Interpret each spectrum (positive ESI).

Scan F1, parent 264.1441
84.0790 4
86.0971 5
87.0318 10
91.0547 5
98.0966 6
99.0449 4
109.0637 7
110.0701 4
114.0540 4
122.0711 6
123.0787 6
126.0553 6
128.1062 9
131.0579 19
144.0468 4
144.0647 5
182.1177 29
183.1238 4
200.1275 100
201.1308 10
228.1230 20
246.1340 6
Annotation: C11H22NO6+; most likely C11H21NO6 as [M+H]+. No structure assigned. Likely class: Carboxylic acids and derivatives. Retention 0.5 min.
Possible structures for C11H21NO6 [M+H]+ (probability): CC(C)CC(NCC(=O)C(O)C(O)CO)C(=O)O (0.19); CC(C)CC(NCC1(O)OCC(O)C1O)C(=O)O (in silico) (0.16); something else (0.65)
Assigned peaks: 84.0790 C5H10N+ loss of C6H12O6; 86.0971 C5H12N+ loss of C6H10O6; 91.0547 C7H7+ loss of C4H15NO6; 98.0966 C6H12N+ loss of C5H10O6; 109.0637 C7H9O+ loss of C4H13NO5; 123.0787 C8H11O+ loss of C3H11NO5; 126.0553 C6H8NO2+ loss of C5H14O4; 128.1062 C7H14NO+ loss of C4H8O5; 144.0647 C6H10NO3+ loss of C5H12O3; 182.1177 C10H16NO2+ loss of CH6O4; 200.1275 C10H18NO3+ loss of CH2O2 + H2O; 228.1230 C11H18NO4+ loss of 2 H2O; 246.1340 C11H20NO5+ loss of H2O

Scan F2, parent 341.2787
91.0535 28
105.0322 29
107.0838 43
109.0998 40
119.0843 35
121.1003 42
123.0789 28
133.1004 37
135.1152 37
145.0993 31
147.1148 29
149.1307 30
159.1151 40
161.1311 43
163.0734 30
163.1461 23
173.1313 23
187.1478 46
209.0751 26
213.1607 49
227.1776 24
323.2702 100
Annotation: Level 4: C19H37N2O3+. Retention 6.8 min.
Assigned peaks: 91.0535 C7H7+; 105.0322 C7H5O+; 107.0838 C8H11+; 109.0998 C8H13+; 119.0843 C9H11+; 121.1003 C9H13+; 123.0789 C8H11O+; 133.1004 C10H13+; 135.1152 C10H15+; 145.0993 C11H13+ loss of C8H24N2O3; 147.1148 C11H15+ loss of C8H22N2O3; 149.1307 C11H17+ loss of C8H20N2O3; 159.1151 C12H15+ loss of C7H22N2O3; 161.1311 C12H17+ loss of C7H20N2O3; 163.0734 C10H11O2+ loss of C9H26N2O; 163.1461 C12H19+ loss of C7H18N2O3; 173.1313 C13H17+ loss of C6H20N2O3; 187.1478 C14H19+ loss of C5H18N2O3; 213.1607 C11H21N2O2+ loss of C8H16O; 227.1776 C17H23+ loss of C2H14N2O3; 323.2702 C19H35N2O2+ loss of H2O

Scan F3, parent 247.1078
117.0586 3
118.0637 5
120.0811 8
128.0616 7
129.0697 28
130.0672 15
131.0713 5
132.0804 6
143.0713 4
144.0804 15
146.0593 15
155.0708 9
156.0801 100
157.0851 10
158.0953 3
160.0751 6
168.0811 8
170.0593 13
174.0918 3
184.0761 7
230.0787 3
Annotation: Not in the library, but it fragments like a known compound (COC(=O)C1(C)NCCc2c1[nH]c1ccccc21) offset by +1.9793 = +O -CH2. Likely C13H14N2O3, observed as [M+H]+. The link is tentative. Retention 1.5 min.
Assigned peaks: 118.0637 C8H8N+ loss of C5H7NO3; 129.0697 C10H9+ loss of C3H6N2O3; 143.0713 C7H11O3+ loss of C6H4N2; 144.0804 C10H10N+ loss of C3H5NO3; 146.0593 C9H8NO+ loss of C4H7NO2; 155.0708 C8H11O3+ loss of C5H4N2; 156.0801 C11H10N+ loss of C2H5NO3; 158.0953 C11H12N+ loss of C2H3NO3; 160.0751 C10H10NO+ loss of C3H5NO2; 168.0811 C12H10N+ loss of CH5NO3; 170.0593 C11H8NO+ loss of C2H7NO2; 184.0761 C12H10NO+ loss of CH5NO2; 230.0787 C13H12NO3+ loss of NH3

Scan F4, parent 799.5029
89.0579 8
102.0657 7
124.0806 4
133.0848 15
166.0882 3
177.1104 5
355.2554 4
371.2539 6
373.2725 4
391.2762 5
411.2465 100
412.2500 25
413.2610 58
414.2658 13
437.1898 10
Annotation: The ion is C48H72NaO8+. Likely class: Steroids and steroid derivatives. Retention 5.8 min.
Assigned peaks: 411.2465 C24H36NaO4+; 413.2610 C24H38NaO4+

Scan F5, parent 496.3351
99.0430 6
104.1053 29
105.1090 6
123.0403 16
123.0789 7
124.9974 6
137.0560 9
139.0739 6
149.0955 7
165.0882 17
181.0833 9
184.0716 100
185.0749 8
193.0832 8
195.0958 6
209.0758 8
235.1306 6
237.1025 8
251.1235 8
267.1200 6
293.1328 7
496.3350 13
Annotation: The ion is C24H51NO7P+. Likely class: Glycerophospholipids. Retention 6.4 min.
Assigned peaks: 99.0430 C5H7O2+; 104.1053 C5H14NO+; 123.0789 C8H11O+; 139.0739 C8H11O2+; 149.0955 C10H13O+; 184.0716 C5H15NO4P+; 235.1306 C14H19O3+; 496.3350 C24H51NO7P+ (precursor)

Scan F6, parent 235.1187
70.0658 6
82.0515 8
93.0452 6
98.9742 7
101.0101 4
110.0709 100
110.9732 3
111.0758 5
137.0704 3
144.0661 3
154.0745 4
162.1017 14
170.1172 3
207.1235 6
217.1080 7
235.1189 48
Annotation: The ion is C11H15N4O2+. Likely class: Carboxylic acids and derivatives. Retention 0.4 min.
Assigned peaks: 70.0658 C4H8N+ loss of C7H7N3O2; 93.0452 C5H5N2+ loss of C6H10N2O2; 110.0709 C5H8N3+ loss of C6H7NO2; 162.1017 C9H12N3+ loss of C2H3NO2; 207.1235 C10H15N4O+ loss of CO; 217.1080 C11H13N4O+ loss of H2O; 235.1189 C11H15N4O2+ (precursor)

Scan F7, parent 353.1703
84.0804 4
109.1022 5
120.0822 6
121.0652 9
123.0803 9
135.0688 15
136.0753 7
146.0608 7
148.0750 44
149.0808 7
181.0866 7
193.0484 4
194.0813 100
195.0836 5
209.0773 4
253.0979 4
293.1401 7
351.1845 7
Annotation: C17H25N2O6+; most likely C17H24N2O6 as [M+H]+. No structure assigned. Likely class: Carboxylic acids and derivatives. Retention 2.6 min.
Possible structures for C17H24N2O6 [M+H]+ (probability): CC(C)CC(NC(=O)C(Cc1ccc(O)cc1)NCC(=O)O)C(=O)O (in silico) (0.17); CC(C)CC(NC(=O)CNC(Cc1ccc(O)cc1)C(=O)O)C(=O)O (in silico) (0.05); something else (0.78)
Assigned peaks: 84.0804 C5H10N+; 109.1022 C8H13+; 121.0652 C8H9O+; 123.0803 C8H11O+; 136.0753 C8H10NO+; 146.0608 C9H8NO+; 148.0750 C9H10NO+; 181.0866 C10H13O3+ loss of C7H12N2O3; 193.0484 C10H9O4+ loss of C7H16N2O2; 194.0813 C10H12NO3+ loss of C7H13NO3; 209.0773 C6H13N2O6+ loss of C11H12; 253.0979 C15H13N2O2+ loss of C2H12O4; 293.1401 C16H21O5+ loss of CH4N2O

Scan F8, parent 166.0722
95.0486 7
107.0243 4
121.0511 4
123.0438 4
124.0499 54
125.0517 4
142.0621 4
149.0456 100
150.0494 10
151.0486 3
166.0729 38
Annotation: C6H8N5O+; most likely C6H7N5O as [M+H]+. No structure assigned. Likely class: Imidazopyrimidines. Retention 0.4 min.
Possible structures for C6H7N5O [M+H]+ (probability): 7-MeG, Cn1cnc2nc(N)nc(O)c21 (0.34); 1-Methylguanine, Cn1c(N)nc2nc[nH]c2c1=O (0.05); something else (0.61)
Assigned peaks: 124.0499 C5H6N3O+ loss of CH2N2; 149.0456 C6H5N4O+ loss of NH3; 166.0729 C6H8N5O+ (precursor)

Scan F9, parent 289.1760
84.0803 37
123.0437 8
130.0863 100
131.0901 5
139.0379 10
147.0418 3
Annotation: C13H25N2O5+; most likely C13H24N2O5 as [M+H]+. No structure assigned. Likely class: Carboxylic acids and derivatives. Retention 1.8 min.
Assigned peaks: 84.0803 C5H10N+; 123.0437 C7H7O2+ loss of C6H18N2O3; 130.0863 C6H12NO2+ loss of C7H13NO3; 139.0379 C7H7O3+ loss of C6H18N2O2

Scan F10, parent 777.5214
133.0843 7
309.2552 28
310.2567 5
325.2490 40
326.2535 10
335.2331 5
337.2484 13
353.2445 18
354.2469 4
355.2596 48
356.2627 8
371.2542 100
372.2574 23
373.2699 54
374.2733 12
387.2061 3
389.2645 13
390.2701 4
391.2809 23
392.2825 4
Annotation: The ion is C48H73O8+. Likely class: Steroids and steroid derivatives. Retention 5.8 min.
Assigned peaks: 309.2552 C23H33+; 325.2490 C23H33O+; 335.2331 C24H31O+; 337.2484 C24H33O+; 353.2445 C24H33O2+; 355.2596 C24H35O2+; 371.2542 C24H35O3+; 373.2699 C24H37O3+; 389.2645 C24H37O4+; 391.2809 C24H39O4+

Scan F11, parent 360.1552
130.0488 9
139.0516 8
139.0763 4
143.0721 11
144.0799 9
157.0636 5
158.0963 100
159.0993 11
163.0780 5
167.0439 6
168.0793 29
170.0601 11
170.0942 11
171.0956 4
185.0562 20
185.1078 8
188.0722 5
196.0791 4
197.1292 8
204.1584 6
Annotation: C18H22N3O5+; most likely C18H21N3O5 as [M+H]+. No structure assigned. Retention 2.0 min.
Possible structures for C18H21N3O5 [M+H]+ (probability): CC1NC(C(=O)NC(CCC(=O)O)C(=O)O)Cc2c1[nH]c1ccccc21 (in silico) (0.22); something else (0.78)
Assigned peaks: 130.0488 C5H8NO3+; 139.0763 C8H11O2+; 144.0799 C10H10N+; 157.0636 C11H9O+; 158.0963 C11H12N+; 167.0439 C7H7N2O3+ loss of C11H15NO2; 168.0793 C12H10N+ loss of C6H12N2O5; 170.0601 C11H8NO+ loss of C7H14N2O4; 170.0942 C12H12N+ loss of C6H10N2O5; 185.0562 C7H9N2O4+ loss of C11H13NO; 185.1078 C12H13N2+ loss of C6H9NO5; 197.1292 C10H17N2O2+ loss of C8H5NO3

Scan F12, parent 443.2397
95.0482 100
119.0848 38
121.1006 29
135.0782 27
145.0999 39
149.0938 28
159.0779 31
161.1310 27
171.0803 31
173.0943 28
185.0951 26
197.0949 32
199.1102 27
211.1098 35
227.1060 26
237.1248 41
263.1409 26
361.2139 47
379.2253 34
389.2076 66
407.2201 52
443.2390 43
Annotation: The ion is C26H35O6+. Retention 5.3 min.
Assigned peaks: 95.0482 C6H7O+; 119.0848 C9H11+; 121.1006 C9H13+; 145.0999 C11H13+; 161.1310 C12H17+; 171.0803 C12H11O+; 173.0943 C12H13O+; 185.0951 C13H13O+; 197.0949 C14H13O+; 199.1102 C14H15O+; 211.1098 C15H15O+; 227.1060 C15H15O2+; 237.1248 C17H17O+; 263.1409 C19H19O+ loss of C7H16O5; 361.2139 C25H29O2+ loss of CH6O4; 379.2253 C25H31O3+ loss of CH2O2 + H2O; 389.2076 C26H29O3+ loss of 3 H2O; 407.2201 C26H31O4+ loss of 2 H2O; 443.2390 C26H35O6+ (precursor)

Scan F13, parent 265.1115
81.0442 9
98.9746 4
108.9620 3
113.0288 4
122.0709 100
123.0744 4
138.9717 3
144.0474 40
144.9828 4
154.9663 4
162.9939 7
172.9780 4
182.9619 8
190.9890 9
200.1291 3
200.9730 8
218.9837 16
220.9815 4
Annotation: The ion is C12H17N4OS+. Likely class: Diazines. Retention 0.3 min.
Assigned peaks: 81.0442 C4H5N2+ loss of C8H12N2OS; 122.0709 C6H8N3+ loss of C6H9NOS; 144.0474 C6H10NOS+ loss of C6H7N3

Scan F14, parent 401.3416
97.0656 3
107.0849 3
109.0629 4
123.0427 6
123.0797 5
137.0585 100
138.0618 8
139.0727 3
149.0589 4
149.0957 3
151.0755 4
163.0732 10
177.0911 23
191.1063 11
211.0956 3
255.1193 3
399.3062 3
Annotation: The ion is C27H45O2+. Likely class: Prenol lipids. Retention 8.2 min.
Possible structures for C27H44O2 [M+H]+ (probability): CC(=CCCC1(C)CCc2cc(O)cc(C)c2O1)CCCC(C)CCCC(C)C (0.30); something else (0.70)
Assigned peaks: 123.0427 C7H7O2+; 123.0797 C8H11O+; 137.0585 C8H9O2+; 163.0732 C10H11O2+; 177.0911 C11H13O2+; 191.1063 C12H15O2+

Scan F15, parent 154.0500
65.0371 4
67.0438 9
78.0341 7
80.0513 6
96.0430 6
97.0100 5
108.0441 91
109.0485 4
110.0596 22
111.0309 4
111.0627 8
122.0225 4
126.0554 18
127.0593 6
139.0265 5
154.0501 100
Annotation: C7H8NO3+; most likely C7H7NO3 as [M+H]+. No structure assigned. Likely class: Pyridines and derivatives. Retention 0.7 min.
Possible structures for C7H7NO3 [M+H]+ (probability): 1-Methyl-6-oxo-1,6-dihydropyridine-3-carboxylic acid, Cn1cc(C(=O)O)ccc1=O (0.18); something else (0.82)
Assigned peaks: 65.0371 C5H5+ loss of C2H3NO3; 78.0341 C5H4N+ loss of C2H4O3; 96.0430 C5H6NO+ loss of C2H2O2; 108.0441 C6H6NO+ loss of CH2O2; 110.0596 C6H8NO+ loss of CO2; 122.0225 C6H4NO2+ loss of CH4O; 126.0554 C6H8NO2+ loss of CO; 154.0501 C7H8NO3+ (precursor)

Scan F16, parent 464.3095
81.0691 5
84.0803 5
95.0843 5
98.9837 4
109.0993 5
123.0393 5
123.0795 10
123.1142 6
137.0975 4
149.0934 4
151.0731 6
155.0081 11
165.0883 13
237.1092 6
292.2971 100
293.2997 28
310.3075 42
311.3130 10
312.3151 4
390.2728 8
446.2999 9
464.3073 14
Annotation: C23H47NO6P+; most likely C23H46NO6P as [M+H]+. No structure assigned. Likely class: Glycerophospholipids. Retention 6.7 min.
Possible structures for C23H46NO6P [M+H]+ (probability): CCCCCC=CCC=CCCCCCCCCNCCOP(=O)(O)OCC(O)CO (in silico) (0.14); something else (0.86)
Assigned peaks: 81.0691 C6H9+; 84.0803 C5H10N+; 95.0843 C7H11+; 98.9837 H4O4P+; 109.0993 C8H13+; 123.0795 C8H11O+; 292.2971 C20H38N+ loss of C3H9O6P; 310.3075 C20H40NO+ loss of C3H7O5P; 390.2728 C20H41NO4P+ loss of C3H6O2; 446.2999 C23H45NO5P+ loss of H2O; 464.3073 C23H47NO6P+ (precursor)

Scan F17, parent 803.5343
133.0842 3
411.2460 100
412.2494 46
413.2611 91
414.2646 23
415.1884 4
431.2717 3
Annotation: The ion is C48H76NaO8+. Likely class: Steroids and steroid derivatives. Retention 5.7 min.
Assigned peaks: 411.2460 C24H36NaO4+; 413.2611 C24H38NaO4+

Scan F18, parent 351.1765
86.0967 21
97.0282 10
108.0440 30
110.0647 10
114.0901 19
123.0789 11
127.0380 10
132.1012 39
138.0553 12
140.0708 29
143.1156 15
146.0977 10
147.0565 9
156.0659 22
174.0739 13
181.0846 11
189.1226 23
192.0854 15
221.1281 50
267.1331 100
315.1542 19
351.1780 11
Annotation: C14H27N2O8+; most likely C14H26N2O8 as [M+H]+. No structure assigned. Likely class: Carboxylic acids and derivatives. Retention 0.7 min.
Possible structures for C14H26N2O8 [M+H]+ (probability): CC(C)CC(NC(=O)CNCC(=O)C(O)C(O)C(O)CO)C(=O)O (in silico) (0.08); CCC(C)C(NC(=O)CNCC(=O)C(O)C(O)C(O)CO)C(=O)O (in silico) (0.06); something else (0.86)
Assigned peaks: 86.0967 C5H12N+; 97.0282 C5H5O2+; 108.0440 C6H6NO+; 114.0901 C6H12NO+; 123.0789 C8H11O+; 127.0380 C6H7O3+; 132.1012 C6H14NO2+; 138.0553 C7H8NO2+; 140.0708 C7H10NO2+; 147.0565 C8H7N2O+; 156.0659 C7H10NO3+ loss of C7H17NO5; 174.0739 C7H12NO4+ loss of C7H15NO4; 181.0846 C10H13O3+ loss of C4H14N2O5; 189.1226 C8H17N2O3+ loss of C6H10O5; 192.0854 C7H14NO5+ loss of C7H13NO3; 221.1281 C12H17N2O2+ loss of C2H10O6; 267.1331 C13H19N2O4+ loss of CH8O4; 315.1542 C14H23N2O6+ loss of 2 H2O; 351.1780 C14H27N2O8+ (precursor)

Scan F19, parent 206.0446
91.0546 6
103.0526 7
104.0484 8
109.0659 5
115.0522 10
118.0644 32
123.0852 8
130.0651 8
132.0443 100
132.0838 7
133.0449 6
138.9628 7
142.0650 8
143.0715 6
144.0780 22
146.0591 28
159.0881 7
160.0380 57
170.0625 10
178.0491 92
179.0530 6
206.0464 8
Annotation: Level 3: C10H7NO4 | [M+H]+ | xanthurenic acid or isomer | O=C(O)c1cc(O)c2cccc(O)c2n1. Compound class: Organoheterocyclic compounds > Quinolines and derivatives. Retention 1.1 min.
Assigned peaks: 104.0484 C7H6N+ loss of C3H2O4; 132.0443 C8H6NO+ loss of C2H2O3; 160.0380 C9H6NO2+ loss of CH2O2; 178.0491 C9H8NO3+ loss of CO; 206.0464 C10H8NO4+ (precursor)

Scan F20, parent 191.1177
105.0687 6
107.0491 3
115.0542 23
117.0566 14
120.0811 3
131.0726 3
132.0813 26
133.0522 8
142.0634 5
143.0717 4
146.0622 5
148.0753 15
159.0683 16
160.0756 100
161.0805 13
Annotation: C11H15N2O+; most likely C11H14N2O as [M+H]+. No structure assigned. Likely class: Indoles and derivatives. Retention 0.6 min.
Possible structures for C11H14N2O [M+H]+ (probability): N-Methylserotonin, CNCCc1c[nH]c2ccc(O)cc12 (0.41); Norpsilocin, CNCCc1c[nH]c2cccc(O)c12 (0.08); something else (0.51)
Assigned peaks: 105.0687 C8H9+ loss of C3H6N2O; 115.0542 C9H7+ loss of C2H8N2O; 132.0813 C9H10N+ loss of C2H5NO; 142.0634 C10H8N+ loss of CH7NO; 148.0753 C9H10NO+ loss of C2H5N; 160.0756 C10H10NO+ loss of CH5N

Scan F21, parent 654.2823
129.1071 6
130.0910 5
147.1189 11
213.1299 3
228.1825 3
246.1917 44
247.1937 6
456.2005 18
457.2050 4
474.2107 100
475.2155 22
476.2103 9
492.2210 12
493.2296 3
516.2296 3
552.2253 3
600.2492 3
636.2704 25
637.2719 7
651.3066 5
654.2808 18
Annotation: Formula C34H40FN3O9 ([M+H]+), rings plus double bonds: 16. No structure assigned. Retention 3.6 min.
Assigned peaks: 129.1071 C8H14F+; 147.1189 C8H16FO+; 636.2704 C34H39FN3O8+ loss of H2O; 654.2808 C34H41FN3O9+ (precursor)

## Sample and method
Species: Homo sapiens
Acquired on: maXis
Preparation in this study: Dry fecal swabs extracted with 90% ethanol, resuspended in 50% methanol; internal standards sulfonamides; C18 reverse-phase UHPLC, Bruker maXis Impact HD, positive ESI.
Sample metadata: method: C18 RP-UHPLC, positive ESI, Bruker maXis Impact HD; extract: 90% ethanol, resuspended in 50% methanol; material: feces (swab extract)
Dataset: feeding study
